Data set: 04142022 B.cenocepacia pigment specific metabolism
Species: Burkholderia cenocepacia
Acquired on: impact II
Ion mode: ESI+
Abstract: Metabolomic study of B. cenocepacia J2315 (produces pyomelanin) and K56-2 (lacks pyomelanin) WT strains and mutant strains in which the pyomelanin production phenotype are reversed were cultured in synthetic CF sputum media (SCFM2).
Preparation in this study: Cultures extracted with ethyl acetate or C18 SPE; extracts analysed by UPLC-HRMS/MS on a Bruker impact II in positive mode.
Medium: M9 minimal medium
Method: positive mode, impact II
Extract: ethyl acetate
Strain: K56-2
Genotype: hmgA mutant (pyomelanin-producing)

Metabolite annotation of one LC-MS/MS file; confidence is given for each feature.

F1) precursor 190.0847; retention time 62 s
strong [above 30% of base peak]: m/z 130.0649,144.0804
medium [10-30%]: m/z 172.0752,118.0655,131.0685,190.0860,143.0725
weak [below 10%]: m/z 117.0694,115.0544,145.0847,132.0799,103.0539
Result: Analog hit: Indolelactic acid | O=C(O)C(O)Cc1c[nH]c2ccccc12 | [M+H]+ | delta -15.9949 | -O. (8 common, 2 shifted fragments) Likely C11H11NO2, observed as [M+H]+. Likely change: one oxygen fewer (a deoxy form). The scaffold is a hypothesis.
Peak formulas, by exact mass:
- 190.0860 = precursor
- 172.0752 = C11H10NO+
- 144.0804 = C10H10N+
- 143.0725 = C10H9N+•
- 132.0799 = C9H10N+
- 130.0649 = C9H8N+
- 118.0655 = C8H8N+
- 117.0694 = C9H9+
- 115.0544 = C9H7+
- 103.0539 = C8H7+

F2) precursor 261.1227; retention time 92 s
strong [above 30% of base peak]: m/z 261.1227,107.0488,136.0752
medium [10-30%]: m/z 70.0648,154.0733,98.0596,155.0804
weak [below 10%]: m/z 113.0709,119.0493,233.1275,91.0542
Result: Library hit: cyclo(tyrosyl-prolyl); C14H16N2O3; [M+H]+; O=C1C(Cc2ccc(O)cc2)N=C(O)C2CCCN12. Regioisomers cannot be ruled out by MS2. (Carboxylic acids and derivatives).
Peak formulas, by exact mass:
- 261.1227 = precursor
- 233.1275 = C13H17N2O2+
- 155.0804 = C7H11N2O2+
- 154.0733 = C7H10N2O2+•
- 136.0752 = C8H10NO+ tyrosine immonium
- 119.0493 = C8H7O+
- 113.0709 = C5H9N2O+
- 107.0488 = C7H7O+ hydroxybenzyl
- 98.0596 = C5H8NO+
- 70.0648 = C4H8N+ pyrrolinium (proline/pyrrolidine immonium)

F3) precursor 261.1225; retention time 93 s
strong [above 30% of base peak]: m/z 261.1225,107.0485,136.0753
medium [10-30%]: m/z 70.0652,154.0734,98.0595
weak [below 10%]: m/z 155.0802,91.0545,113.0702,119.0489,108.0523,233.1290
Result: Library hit: cyclo(tyrosyl-prolyl); C14H16N2O3; [M+H]+; O=C1C(Cc2ccc(O)cc2)N=C(O)C2CCCN12. (Carboxylic acids and derivatives).
Peak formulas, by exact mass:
- 261.1225 = precursor
- 155.0802 = C7H11N2O2+
- 154.0734 = C7H10N2O2+•
- 136.0753 = C8H10NO+ tyrosine immonium
- 119.0489 = C8H7O+
- 113.0702 = C5H9N2O+
- 107.0485 = C7H7O+ hydroxybenzyl
- 98.0595 = C5H8NO+
- 91.0545 = C7H7+ benzyl/tropylium
- 70.0652 = C4H8N+ pyrrolinium (proline/pyrrolidine immonium)

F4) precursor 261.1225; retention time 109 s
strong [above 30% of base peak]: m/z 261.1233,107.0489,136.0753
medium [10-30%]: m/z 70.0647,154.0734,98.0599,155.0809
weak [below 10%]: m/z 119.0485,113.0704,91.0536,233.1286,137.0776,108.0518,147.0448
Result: cyclo(tyrosyl-prolyl), C14H16N2O3, [M+H]+, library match (level 2). SMILES OC1=NC(Cc2ccc(O)cc2)C(=O)N2CCCC12. (Carboxylic acids and derivatives).
Peak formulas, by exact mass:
- 261.1233 = precursor
- 233.1286 = C13H17N2O2+
- 155.0809 = C7H11N2O2+
- 154.0734 = C7H10N2O2+•
- 136.0753 = C8H10NO+ tyrosine immonium
- 119.0485 = C8H7O+
- 113.0704 = C5H9N2O+
- 107.0489 = C7H7O+ hydroxybenzyl
- 98.0599 = C5H8NO+
- 91.0536 = C7H7+ benzyl/tropylium
- 70.0647 = C4H8N+ pyrrolinium (proline/pyrrolidine immonium)

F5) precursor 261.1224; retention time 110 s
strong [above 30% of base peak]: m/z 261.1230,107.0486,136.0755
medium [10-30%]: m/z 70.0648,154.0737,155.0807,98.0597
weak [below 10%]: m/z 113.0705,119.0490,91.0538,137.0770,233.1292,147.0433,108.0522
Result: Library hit: cyclo(tyrosyl-prolyl); C14H16N2O3; [M+H]+; O=C1C(Cc2ccc(O)cc2)N=C(O)C2CCCN12. Belongs to Carboxylic acids and derivatives.
Peak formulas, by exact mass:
- 261.1230 = precursor
- 155.0807 = C7H11N2O2+
- 154.0737 = C7H10N2O2+•
- 147.0433 = C9H7O2+
- 136.0755 = C8H10NO+ tyrosine immonium
- 119.0490 = C8H7O+
- 113.0705 = C5H9N2O+
- 107.0486 = C7H7O+ hydroxybenzyl
- 98.0597 = C5H8NO+
- 91.0538 = C7H7+ benzyl/tropylium
- 70.0648 = C4H8N+ pyrrolinium (proline/pyrrolidine immonium)

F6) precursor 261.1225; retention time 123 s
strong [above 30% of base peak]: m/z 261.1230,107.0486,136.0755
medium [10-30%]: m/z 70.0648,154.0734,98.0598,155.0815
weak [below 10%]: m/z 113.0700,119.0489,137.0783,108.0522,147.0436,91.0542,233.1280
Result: cyclo(tyrosyl-prolyl), C14H16N2O3, [M+H]+, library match (level 2). SMILES O=C1C(Cc2ccc(O)cc2)N=C(O)C2CCCN12. (Organic acids and derivatives > Carboxylic acids and derivatives).
Peak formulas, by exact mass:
- 261.1230 = precursor
- 233.1280 = C13H17N2O2+
- 155.0815 = C7H11N2O2+
- 154.0734 = C7H10N2O2+•
- 147.0436 = C9H7O2+
- 136.0755 = C8H10NO+ tyrosine immonium
- 119.0489 = C8H7O+
- 113.0700 = C5H9N2O+
- 107.0486 = C7H7O+ hydroxybenzyl
- 98.0598 = C5H8NO+
- 91.0542 = C7H7+ benzyl/tropylium
- 70.0648 = C4H8N+ pyrrolinium (proline/pyrrolidine immonium)

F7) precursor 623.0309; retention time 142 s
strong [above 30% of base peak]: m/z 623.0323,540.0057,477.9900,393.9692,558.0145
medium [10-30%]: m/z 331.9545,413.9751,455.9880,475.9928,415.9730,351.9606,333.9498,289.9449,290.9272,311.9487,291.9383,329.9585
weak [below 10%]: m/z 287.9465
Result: No confident match or formula.

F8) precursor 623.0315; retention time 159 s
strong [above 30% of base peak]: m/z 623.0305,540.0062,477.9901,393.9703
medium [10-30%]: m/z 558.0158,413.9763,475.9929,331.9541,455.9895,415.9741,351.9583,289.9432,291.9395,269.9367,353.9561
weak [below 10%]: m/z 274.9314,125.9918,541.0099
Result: No annotation.

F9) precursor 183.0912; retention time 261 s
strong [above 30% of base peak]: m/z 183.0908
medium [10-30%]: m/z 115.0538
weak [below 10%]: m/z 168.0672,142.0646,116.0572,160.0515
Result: Harman, Cc1nccc2c1[nH]c1ccccc12; C12H10N2, [M+H]+. No standard was run. Likely class: Harmala alkaloids. Estimated probability 0.92.
Chance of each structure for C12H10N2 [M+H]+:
- Harman, Cc1nccc2c1[nH]c1ccccc12: 0.92
- something else: 0.08
Peak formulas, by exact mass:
- 183.0908 = precursor
- 168.0672 = C11H8N2+•
- 142.0646 = C10H8N+
- 115.0538 = C9H7+

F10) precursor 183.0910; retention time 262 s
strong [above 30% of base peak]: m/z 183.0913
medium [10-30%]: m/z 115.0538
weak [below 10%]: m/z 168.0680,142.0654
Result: Harman, Cc1nccc2c1[nH]c1ccccc12; C12H10N2, [M+H]+. No standard was run. Likely class: Harmala alkaloids. Estimated probability 0.92.
Chance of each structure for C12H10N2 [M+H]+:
- Harman, Cc1nccc2c1[nH]c1ccccc12: 0.92
- something else: 0.08
Peak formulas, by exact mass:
- 183.0913 = precursor
- 168.0680 = C11H8N2+•
- 142.0654 = C10H8N+
- 115.0538 = C9H7+

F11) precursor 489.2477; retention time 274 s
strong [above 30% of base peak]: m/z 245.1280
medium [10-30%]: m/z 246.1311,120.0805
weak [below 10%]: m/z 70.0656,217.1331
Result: Composition C28H33N4O4+; not identified further. Likely class: Carboxylic acids and derivatives. Estimated probability 1.00.
Peak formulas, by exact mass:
- 245.1280 = C14H17N2O2+
- 217.1331 = C13H17N2O+
- 120.0805 = C8H10N+
- 70.0656 = C4H8N+

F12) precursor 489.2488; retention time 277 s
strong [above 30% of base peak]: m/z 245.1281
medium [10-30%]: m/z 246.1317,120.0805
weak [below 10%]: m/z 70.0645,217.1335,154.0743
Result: Composition C28H33N4O4+; not identified further. Likely class: Carboxylic acids and derivatives. Estimated probability 1.00.
Peak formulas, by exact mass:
- 245.1281 = C14H17N2O2+
- 217.1335 = C13H17N2O+
- 120.0805 = C8H10N+
- 70.0645 = C4H8N+

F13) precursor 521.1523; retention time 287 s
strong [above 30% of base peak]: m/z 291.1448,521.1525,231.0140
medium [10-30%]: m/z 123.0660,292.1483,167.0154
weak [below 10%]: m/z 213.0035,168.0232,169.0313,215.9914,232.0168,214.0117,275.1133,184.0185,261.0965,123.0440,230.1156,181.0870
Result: Level 4: C20H21FN8O8 | [M+H]+.
Peak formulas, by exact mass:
- 521.1525 = precursor
- 213.0035 = C5H6FO8+
- 123.0660 = C5H7N4+

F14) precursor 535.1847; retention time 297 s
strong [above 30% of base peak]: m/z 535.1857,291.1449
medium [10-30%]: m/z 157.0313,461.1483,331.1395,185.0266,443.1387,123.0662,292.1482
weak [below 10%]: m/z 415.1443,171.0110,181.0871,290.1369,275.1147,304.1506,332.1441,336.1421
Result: Not annotated.

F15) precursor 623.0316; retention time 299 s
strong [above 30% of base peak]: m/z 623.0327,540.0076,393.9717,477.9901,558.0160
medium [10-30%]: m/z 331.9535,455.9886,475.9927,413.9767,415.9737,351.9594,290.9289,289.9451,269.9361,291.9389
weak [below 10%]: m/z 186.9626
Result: Unknown.

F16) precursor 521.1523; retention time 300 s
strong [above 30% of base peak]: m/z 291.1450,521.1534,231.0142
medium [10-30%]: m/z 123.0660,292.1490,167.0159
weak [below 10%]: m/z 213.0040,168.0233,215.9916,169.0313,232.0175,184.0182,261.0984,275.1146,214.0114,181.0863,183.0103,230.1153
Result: Best formula C20H21FN8O8 as [M+H]+; not identified further.
Peak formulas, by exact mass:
- 521.1534 = precursor
- 261.0984 = C9H14FN4O4+
- 123.0660 = C5H7N4+

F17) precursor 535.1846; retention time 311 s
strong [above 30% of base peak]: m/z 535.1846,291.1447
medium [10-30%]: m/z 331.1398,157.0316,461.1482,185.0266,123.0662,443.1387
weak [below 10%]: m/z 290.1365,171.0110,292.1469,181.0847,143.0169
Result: Unassigned.

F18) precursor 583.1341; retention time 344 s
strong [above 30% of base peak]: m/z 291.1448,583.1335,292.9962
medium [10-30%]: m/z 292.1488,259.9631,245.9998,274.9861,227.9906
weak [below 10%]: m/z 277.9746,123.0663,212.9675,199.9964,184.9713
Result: No confident match or formula.

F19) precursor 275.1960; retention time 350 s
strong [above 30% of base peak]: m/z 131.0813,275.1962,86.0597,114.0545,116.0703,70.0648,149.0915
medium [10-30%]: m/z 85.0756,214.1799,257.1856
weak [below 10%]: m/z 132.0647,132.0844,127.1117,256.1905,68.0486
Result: C13H27N2O4+; most likely C13H26N2O4 as [M+H]+. No structure assigned. Likely class: Carboxylic acids and derivatives. Estimated probability 0.99.
Chance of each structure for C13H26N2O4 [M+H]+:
- CCCCCCCC(=O)N(O)CCCC(N)C(=O)O (in silico): 0.13
- something else: 0.87
Peak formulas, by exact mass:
- 275.1962 = precursor
- 257.1856 = C13H25N2O3+
- 214.1799 = C12H24NO2+
- 149.0915 = C5H13N2O3+
- 132.0647 = C5H10NO3+
- 131.0813 = C5H11N2O2+
- 127.1117 = C8H15O+
- 116.0703 = C5H10NO2+
- 114.0545 = C5H8NO2+
- 86.0597 = C4H8NO+
- 85.0756 = C4H9N2+
- 70.0648 = C4H8N+
- 68.0486 = C4H6N+

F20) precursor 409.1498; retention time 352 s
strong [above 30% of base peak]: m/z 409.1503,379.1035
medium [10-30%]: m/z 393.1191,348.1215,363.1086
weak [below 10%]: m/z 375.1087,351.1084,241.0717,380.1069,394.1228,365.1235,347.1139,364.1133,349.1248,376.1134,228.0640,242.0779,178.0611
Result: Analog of 5-(3,4,5-Trimethoxybenzoyl)-2,4-pyrimidinediamine (COc1cc(C(=O)c2cnc(N)nc2N)cc(OC)c1OC); mass difference +104.0262, +C7H4O. (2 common, 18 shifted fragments) Formula C21H20N4O5, [M+H]+. The scaffold is a hypothesis.
Peak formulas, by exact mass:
- 409.1503 = precursor
- 393.1191 = C20H17N4O5+
- 379.1035 = C19H15N4O5+
- 375.1087 = C20H15N4O4+
- 365.1235 = C19H17N4O4+
- 363.1086 = C19H15N4O4+
- 351.1084 = C18H15N4O4+
- 241.0717 = C12H9N4O2+
